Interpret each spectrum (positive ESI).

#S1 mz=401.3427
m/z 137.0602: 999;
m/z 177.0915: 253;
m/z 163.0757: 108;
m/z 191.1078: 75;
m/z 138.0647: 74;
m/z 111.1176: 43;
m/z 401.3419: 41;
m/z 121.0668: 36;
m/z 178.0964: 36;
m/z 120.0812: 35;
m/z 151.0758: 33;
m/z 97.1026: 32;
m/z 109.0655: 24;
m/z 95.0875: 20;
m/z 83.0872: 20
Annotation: Main product ions: 177.0915 C11H13O2+, 163.0757 C10H11O2+, 137.0602 C8H9O2+. Composition C27H45O2+; not identified further. Likely class: Prenol lipids. Retention 6.5 min.
Structure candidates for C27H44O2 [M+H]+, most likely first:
- 0.30 CC(=CCCC1(C)CCc2cc(O)cc(C)c2O1)CCCC(C)CCCC(C)C
- 0.70 other

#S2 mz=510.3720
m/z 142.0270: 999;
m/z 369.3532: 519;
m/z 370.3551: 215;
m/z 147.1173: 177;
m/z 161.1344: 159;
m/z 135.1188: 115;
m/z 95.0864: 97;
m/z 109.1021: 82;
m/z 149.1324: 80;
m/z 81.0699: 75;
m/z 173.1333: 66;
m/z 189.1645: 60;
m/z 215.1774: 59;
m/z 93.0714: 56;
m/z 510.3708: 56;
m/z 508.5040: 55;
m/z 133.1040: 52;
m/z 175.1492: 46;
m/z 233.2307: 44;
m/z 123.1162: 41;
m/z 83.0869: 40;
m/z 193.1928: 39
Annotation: Main product ions: 369.3532 C27H45+, 142.0270 C2H9NO4P+. Level 3: C29H52NO4P | [M+H]+ | CC(C)CCCC(C)C1CCC2C3CC=C4CC(OP(=O)(O)OCCN)CCC4(C)C3CCC12C or isomer. Retention 6.5 min.

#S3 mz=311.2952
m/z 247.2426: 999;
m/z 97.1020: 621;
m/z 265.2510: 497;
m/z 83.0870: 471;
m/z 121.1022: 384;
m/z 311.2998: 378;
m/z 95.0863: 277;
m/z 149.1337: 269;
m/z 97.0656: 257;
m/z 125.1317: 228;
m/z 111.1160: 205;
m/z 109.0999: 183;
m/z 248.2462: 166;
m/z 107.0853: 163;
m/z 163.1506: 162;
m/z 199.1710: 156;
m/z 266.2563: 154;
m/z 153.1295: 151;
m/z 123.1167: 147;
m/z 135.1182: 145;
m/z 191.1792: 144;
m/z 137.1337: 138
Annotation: Main product ions: 247.2426 C18H31+, 121.1022 C9H13+, 97.1020 C7H13+, 83.0870 C6H11+. Likely formula C20H38O2 ([M+H]+, ion C20H39O2+). Retention 6.6 min.

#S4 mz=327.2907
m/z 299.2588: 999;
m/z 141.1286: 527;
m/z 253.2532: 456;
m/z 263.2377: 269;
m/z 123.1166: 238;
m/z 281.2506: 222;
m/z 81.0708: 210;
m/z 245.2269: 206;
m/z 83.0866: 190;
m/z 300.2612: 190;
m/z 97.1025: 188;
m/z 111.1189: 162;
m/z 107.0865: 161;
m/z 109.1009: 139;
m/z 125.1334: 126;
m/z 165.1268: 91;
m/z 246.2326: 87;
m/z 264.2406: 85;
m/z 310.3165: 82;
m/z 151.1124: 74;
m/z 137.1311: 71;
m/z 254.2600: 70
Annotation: Assigned ions: 299.2588 C18H35O3+, 263.2377 C18H31O+, 253.2532 C17H33O+, 141.1286 C9H17O+. Likely formula C20H38O3 ([M+H]+, ion C20H39O3+). Retention 6.7 min.
Structure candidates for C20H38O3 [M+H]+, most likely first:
- 0.25 ethyl 10-oxooctadecanoate, CCCCCCCCC(=O)CCCCCCCCC(=O)OCC
- 0.75 other

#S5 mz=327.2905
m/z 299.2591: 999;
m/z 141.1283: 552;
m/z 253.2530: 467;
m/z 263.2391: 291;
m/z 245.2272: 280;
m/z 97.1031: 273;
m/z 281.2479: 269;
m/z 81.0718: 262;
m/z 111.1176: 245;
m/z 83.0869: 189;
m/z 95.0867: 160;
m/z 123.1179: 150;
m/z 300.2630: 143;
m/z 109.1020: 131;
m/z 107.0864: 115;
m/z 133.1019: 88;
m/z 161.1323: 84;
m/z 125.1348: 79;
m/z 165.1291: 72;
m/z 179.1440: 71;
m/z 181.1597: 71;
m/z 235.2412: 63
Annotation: Likely formula C20H38O3 ([M+H]+, ion C20H39O3+). Retention 6.7 min.
Structure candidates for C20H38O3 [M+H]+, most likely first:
- 0.25 ethyl 10-oxooctadecanoate, CCCCCCCCC(=O)CCCCCCCCC(=O)OCC
- 0.75 other

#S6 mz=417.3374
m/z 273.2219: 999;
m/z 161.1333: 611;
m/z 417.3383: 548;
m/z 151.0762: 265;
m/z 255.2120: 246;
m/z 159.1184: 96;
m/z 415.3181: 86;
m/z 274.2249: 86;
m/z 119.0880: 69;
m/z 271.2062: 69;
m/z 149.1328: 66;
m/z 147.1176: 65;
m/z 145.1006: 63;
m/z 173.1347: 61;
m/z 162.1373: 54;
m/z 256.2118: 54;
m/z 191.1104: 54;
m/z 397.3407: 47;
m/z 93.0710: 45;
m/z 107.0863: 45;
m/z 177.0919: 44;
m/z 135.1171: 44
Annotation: Peaks explained: 273.2219 C19H29O+, 255.2120 C19H27+, 161.1333 C12H17+, 159.1184 C12H15+, 149.1328 C11H17+, 147.1176 C11H15+. Formula C27H44O3, ion [M+H]+. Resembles Tigogenin (CC1CCC2(OC1)OC1CC3C4CCC5CC(O)CCC5(C)C4CCC3(C)C1C2C) but not peak for peak; possibly an isomer. (Lipids and lipid-like molecules / Prenol lipids). Retention 7.0 min.

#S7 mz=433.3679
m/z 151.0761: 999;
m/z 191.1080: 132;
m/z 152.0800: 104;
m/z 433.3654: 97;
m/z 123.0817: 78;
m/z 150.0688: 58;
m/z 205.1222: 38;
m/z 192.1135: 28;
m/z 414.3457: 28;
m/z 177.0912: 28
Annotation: Fragment formulas: 191.1080 C12H15O2+, 151.0761 C9H11O2+. Likely formula C28H48O3 ([M+H]+, ion C28H49O3+). Likely class: Prenol lipids. Retention 7.0 min.
Structure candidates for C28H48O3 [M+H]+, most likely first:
- 0.30 13'-Hydroxy-gamma-tocopherol, Cc1c(O)cc2c(c1C)OC(C)(CCCC(C)CCCC(C)CCCC(C)CO)CC2
- 0.04 Cc1cc(O)c(C)c2c1OC(C)(CCCC(C)CCCC(C)CCCC(C)CO)CC2 (in silico)
- 0.66 other

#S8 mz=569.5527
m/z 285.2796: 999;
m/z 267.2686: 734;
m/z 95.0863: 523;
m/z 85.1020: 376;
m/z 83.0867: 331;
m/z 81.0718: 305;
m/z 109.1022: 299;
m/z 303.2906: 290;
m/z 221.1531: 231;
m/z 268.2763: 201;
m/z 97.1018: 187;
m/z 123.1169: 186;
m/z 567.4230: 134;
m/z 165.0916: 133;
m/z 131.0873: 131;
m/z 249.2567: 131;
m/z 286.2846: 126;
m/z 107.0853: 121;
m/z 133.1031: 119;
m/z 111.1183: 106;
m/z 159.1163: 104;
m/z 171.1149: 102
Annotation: Main product ions: 285.2796 C18H37O2+, 267.2686 C18H35O+, 95.0863 C7H11+, 85.1020 C6H13+. Composition C36H73O4+; not identified further. Retention 7.4 min.

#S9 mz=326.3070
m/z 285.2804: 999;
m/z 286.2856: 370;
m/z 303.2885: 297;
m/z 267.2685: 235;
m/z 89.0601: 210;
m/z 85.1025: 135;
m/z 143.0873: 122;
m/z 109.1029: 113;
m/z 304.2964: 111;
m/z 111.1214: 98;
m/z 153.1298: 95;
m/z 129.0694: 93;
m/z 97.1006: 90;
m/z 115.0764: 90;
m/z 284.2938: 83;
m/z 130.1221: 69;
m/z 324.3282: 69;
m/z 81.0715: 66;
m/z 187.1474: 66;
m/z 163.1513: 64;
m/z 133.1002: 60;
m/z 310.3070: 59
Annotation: Peaks explained: 285.2804 C18H37O2+, 267.2685 C18H35O+, 115.0764 C6H11O2+, 85.1025 C6H13+. Composition C20H40NO2+; not identified further. Retention 7.4 min.

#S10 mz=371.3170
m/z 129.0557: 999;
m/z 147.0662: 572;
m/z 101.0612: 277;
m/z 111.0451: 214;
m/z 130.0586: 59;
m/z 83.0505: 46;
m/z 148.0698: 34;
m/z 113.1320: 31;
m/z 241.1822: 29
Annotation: Main product ions: 241.1822 C14H25O3+, 147.0662 C6H11O4+, 129.0557 C6H9O3+, 111.0451 C6H7O2+, 101.0612 C5H9O2+. Neutral formula C22H42O4 ([M+H]+); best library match Di(2-ethylhexyl) adipate, SMILES C(CCC(=O)OCC(CC)CCCC)CC(=O)OCC(CC)CCCC. Retention 7.5 min.

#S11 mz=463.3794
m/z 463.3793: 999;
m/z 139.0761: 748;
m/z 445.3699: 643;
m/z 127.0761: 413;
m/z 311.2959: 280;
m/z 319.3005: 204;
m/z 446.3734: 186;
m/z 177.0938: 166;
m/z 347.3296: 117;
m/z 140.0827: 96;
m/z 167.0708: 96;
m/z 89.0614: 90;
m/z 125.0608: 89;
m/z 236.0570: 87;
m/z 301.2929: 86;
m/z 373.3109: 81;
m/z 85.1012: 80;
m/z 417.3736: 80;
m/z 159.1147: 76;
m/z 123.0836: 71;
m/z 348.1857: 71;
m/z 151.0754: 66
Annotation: Peaks explained: 445.3699 C29H49O3+, 139.0761 C8H11O2+. Composition C29H51O4+; not identified further. Retention 7.6 min.
Structure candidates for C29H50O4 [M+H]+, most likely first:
- 0.19 Alpha-Tocospiro A, CC(=O)C1(O)C(C)=C(C)C(=O)C12CCC(C)(CCCC(C)CCCC(C)CCCC(C)C)O2
- 0.05 CC(=O)C12OC(C)(CCCC(C)CCCC(C)CCCC(C)C)CCC1(O)C(=O)C(C)=C2C
- 0.03 CC1=C(C)C2(OO)OC(C)(CCCC(C)CCCC(C)CCCC(C)C)CCC2=C(C)C1=O
- 0.73 other

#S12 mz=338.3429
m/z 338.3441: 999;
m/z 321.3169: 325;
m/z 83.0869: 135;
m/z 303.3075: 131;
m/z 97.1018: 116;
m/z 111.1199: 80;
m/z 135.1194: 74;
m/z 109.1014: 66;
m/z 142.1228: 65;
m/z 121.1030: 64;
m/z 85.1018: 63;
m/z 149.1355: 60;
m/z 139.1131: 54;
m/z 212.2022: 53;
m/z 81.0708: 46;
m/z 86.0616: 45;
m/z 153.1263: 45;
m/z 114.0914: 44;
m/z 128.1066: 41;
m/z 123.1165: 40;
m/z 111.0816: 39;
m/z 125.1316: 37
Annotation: Fragment formulas: 321.3169 C22H41O+, 303.3075 C22H39+, 97.1018 C7H13+, 83.0869 C6H11+. Likely formula C22H43NO ([M+H]+, ion C22H44NO+). Likely class: Fatty Acyls. Retention 7.6 min.

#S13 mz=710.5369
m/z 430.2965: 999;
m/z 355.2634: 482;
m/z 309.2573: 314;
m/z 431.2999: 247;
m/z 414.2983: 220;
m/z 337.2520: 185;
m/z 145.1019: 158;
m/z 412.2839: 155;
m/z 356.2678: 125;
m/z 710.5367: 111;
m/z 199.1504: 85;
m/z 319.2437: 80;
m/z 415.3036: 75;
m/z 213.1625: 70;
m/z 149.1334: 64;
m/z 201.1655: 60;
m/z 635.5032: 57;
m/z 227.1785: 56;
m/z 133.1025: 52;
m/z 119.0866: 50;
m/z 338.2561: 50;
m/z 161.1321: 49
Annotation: Likely formula C44H71NO6 ([M+H]+, ion C44H72NO6+). Likely class: Steroids and steroid derivatives. Retention 8.0 min.
Structure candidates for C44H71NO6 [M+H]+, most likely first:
- 0.17 CCCCCC=CCC=CCCCCCCCC(=O)OC1CCC2(C)C(CCC3C2CC(=O)C2(C)C(C(C)CCC(=O)NCC(=O)O)CCC32)C1 (in silico)
- 0.83 other

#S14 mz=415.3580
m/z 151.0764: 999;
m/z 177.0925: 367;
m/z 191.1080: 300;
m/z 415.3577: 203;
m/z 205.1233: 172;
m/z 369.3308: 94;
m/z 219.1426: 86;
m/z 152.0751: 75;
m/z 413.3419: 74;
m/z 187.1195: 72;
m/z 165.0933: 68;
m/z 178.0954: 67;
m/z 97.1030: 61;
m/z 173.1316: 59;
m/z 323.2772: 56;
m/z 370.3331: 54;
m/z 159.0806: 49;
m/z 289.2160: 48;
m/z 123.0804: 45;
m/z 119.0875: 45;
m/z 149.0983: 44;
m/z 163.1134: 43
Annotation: Fragments: 191.1080 C12H15O2+, 177.0925 C11H13O2+, 151.0764 C9H11O2+. Composition C28H47O2+; not identified further. Retention 8.1 min.
Structure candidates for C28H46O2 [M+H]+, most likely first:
- 0.14 CC(C)=CCCC(C)CCCC(C)CCCC1(C)CCc2cc(O)c(C)c(C)c2O1
- 0.07 CC(C)=CCCC(C)CCCC(C)CCCC1(C)CCc2c(C)c(O)cc(C)c2O1
- 0.79 other

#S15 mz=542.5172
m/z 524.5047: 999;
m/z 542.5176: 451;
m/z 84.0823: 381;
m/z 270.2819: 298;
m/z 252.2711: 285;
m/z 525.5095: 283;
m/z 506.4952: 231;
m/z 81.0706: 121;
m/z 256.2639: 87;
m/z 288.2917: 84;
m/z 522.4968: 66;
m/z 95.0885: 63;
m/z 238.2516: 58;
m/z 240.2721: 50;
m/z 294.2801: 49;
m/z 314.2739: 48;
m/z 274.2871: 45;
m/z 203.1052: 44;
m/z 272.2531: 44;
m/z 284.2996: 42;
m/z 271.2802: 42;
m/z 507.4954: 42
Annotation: Main product ions: 524.5047 C33H66NO3+, 270.2819 C17H36NO+, 252.2711 C17H34N+. Likely formula C33H67NO4 ([M+H]+, ion C33H68NO4+). Likely class: Sphingolipids. Retention 8.2 min.

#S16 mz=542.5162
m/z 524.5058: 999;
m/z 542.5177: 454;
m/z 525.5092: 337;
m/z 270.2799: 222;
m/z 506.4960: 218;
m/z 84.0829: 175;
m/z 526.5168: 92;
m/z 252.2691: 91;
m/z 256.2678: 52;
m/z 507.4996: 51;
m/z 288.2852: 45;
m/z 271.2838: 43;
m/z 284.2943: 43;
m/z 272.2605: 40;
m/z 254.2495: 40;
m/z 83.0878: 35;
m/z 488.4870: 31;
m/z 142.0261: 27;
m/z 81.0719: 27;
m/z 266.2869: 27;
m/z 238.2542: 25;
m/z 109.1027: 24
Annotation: Fragments: 524.5058 C33H66NO3+, 506.4960 C33H64NO2+, 270.2799 C17H36NO+, 252.2691 C17H34N+. Likely formula C33H67NO4 ([M+H]+, ion C33H68NO4+). Likely class: Sphingolipids. Retention 8.2 min.

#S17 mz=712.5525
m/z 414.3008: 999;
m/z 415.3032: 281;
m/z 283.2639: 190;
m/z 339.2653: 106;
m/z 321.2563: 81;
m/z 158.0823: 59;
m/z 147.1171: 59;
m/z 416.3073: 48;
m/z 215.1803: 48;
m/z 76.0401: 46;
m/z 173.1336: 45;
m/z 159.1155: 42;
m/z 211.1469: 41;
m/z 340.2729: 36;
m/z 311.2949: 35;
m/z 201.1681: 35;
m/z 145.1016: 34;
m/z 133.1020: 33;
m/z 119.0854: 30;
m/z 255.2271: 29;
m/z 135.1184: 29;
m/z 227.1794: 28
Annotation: Likely formula C44H73NO6 ([M+H]+, ion C44H74NO6+). Likely class: Steroids and steroid derivatives. Retention 8.3 min.
Structure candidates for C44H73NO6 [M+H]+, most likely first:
- 0.48 CCCCCC=CCC=CCCCCCCCC(=O)OC1CCC2(C)C(CCC3C2CC(O)C2(C)C(C(C)CCC(=O)NCC(=O)O)CCC32)C1
- 0.52 other

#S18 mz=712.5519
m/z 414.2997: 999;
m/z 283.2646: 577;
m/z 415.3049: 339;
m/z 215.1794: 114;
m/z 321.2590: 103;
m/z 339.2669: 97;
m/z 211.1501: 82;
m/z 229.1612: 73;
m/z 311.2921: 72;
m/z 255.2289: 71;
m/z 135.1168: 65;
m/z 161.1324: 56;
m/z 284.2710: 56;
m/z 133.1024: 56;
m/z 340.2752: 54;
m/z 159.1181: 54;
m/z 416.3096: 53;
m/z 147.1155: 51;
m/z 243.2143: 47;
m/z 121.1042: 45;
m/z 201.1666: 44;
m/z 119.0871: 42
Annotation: Assigned ions: 321.2590 C24H33+, 283.2646 C18H35O2+, 229.1612 C16H21O+, 211.1501 C16H19+. Composition C44H74NO6+; not identified further. Likely class: Steroids and steroid derivatives. Retention 8.3 min.

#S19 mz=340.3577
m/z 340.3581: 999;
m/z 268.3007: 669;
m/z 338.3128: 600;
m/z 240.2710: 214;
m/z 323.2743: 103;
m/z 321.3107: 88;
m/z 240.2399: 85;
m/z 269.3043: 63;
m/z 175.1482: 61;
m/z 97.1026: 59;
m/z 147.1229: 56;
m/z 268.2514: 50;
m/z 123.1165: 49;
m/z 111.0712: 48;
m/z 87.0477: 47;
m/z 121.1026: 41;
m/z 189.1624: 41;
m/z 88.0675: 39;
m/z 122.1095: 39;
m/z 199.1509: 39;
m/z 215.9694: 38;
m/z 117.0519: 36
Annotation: Composition C22H46NO+; not identified further. Retention 8.3 min.

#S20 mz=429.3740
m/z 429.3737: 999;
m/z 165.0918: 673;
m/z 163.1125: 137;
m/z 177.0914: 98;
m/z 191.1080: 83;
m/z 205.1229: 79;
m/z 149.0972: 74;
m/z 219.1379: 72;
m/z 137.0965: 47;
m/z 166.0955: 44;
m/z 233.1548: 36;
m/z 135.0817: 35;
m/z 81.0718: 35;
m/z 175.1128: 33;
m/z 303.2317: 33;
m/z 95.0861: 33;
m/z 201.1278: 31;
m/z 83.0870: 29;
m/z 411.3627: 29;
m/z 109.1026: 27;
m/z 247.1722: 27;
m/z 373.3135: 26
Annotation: Fragments: 177.0914 C11H13O2+, 165.0918 C10H13O2+, 163.1125 C11H15O+. Composition C29H49O2+; not identified further. Retention 8.4 min.

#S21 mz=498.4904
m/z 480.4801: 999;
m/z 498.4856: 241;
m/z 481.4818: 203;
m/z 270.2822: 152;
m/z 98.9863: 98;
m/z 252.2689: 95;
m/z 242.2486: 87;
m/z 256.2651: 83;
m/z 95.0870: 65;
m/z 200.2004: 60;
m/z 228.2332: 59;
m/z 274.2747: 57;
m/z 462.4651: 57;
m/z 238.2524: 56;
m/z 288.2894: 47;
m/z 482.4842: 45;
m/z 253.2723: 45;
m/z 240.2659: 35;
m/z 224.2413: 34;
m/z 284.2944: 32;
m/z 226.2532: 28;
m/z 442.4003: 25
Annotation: Main product ions: 480.4801 C31H62NO2+, 270.2822 C17H36NO+, 256.2651 C16H34NO+, 252.2689 C17H34N+, 242.2486 C15H32NO+, 95.0870 C7H11+. Likely formula C31H63NO3 ([M+H]+, ion C31H64NO3+). Likely class: Sphingolipids. Retention 8.4 min.

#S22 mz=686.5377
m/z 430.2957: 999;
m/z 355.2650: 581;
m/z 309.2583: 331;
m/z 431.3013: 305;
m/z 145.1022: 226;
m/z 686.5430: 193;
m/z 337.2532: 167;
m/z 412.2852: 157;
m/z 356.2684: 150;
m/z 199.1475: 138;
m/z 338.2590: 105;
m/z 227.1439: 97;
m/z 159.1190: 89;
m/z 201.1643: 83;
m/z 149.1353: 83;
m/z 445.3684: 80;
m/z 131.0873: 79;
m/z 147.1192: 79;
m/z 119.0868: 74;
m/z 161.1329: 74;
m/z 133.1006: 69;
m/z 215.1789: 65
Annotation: Fragment formulas: 430.2957 C26H40NO4+, 355.2650 C24H35O2+. Likely formula C42H71NO6 ([M+H]+, ion C42H72NO6+). Likely class: Steroids and steroid derivatives. Retention 8.4 min.
Structure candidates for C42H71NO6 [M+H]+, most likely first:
- 0.21 CCCCCCCCCCCCCCCC(=O)OC1CCC2(C)C(CCC3C2CC(=O)C2(C)C(C(C)CCC(=O)NCC(=O)O)CCC32)C1 (in silico)
- 0.79 other

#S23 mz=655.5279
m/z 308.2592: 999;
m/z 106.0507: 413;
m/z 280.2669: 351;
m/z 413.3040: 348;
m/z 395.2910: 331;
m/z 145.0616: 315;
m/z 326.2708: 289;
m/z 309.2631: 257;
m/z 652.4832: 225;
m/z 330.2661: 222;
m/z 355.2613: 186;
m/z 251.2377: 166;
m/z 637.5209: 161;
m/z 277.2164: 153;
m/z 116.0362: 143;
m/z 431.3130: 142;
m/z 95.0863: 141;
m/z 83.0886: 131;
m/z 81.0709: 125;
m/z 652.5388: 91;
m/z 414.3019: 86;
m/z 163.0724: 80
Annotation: Likely formula C37H70N2O7 ([M+H]+, ion C37H71N2O7+). Likely class: Carboxylic acids and derivatives. Retention 8.4 min.
Structure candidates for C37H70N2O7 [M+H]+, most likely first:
- 0.45 CC(C)CCCCCCCCCCCC(=O)OC(CCCCCCCCCCCC(C)C)CC(=O)NCC(=O)NC(CO)C(=O)O
- 0.07 NAGlySer 15:0/17:0, CCCCCCCCCCCCCCC(=O)OC(CCCCCCCC)CCCCCCCC(=O)NCC(=O)NC(CO)C(=O)O
- 0.48 other

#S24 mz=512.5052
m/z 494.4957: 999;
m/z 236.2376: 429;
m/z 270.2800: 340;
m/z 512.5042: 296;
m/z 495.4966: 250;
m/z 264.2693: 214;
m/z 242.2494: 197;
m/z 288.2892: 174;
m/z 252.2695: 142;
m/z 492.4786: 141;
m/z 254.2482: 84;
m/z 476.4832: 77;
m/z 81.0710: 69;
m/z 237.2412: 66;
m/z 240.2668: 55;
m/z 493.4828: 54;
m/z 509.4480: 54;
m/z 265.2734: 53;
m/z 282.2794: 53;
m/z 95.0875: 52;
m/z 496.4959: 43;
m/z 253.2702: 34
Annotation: Assigned ions: 494.4957 C32H64NO2+, 236.2376 C16H30N+. Likely formula C32H65NO3 ([M+H]+, ion C32H66NO3+). Likely class: Sphingolipids. Retention 8.5 min.

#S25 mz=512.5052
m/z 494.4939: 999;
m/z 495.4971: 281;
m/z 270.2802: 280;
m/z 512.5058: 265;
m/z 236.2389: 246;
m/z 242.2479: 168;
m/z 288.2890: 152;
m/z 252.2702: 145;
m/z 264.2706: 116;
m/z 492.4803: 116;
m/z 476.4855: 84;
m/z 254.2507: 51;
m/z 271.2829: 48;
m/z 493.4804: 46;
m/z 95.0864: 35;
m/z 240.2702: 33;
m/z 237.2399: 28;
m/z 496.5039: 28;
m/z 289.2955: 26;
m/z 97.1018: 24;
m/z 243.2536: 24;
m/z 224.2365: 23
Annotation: Main product ions: 494.4939 C32H64NO2+, 270.2802 C17H36NO+, 242.2479 C15H32NO+, 236.2389 C16H30N+. Likely formula C32H65NO3 ([M+H]+, ion C32H66NO3+). Likely class: Sphingolipids. Retention 8.5 min.

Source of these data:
Source: Homo sapiens
Acquired on: maXis
Preparation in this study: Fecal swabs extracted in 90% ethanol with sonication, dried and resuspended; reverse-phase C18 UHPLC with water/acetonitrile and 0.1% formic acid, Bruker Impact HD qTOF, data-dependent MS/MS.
Material: feces (swab extract)
Extract: 90% ethanol
Dataset: AMG 500 09202016
Accession: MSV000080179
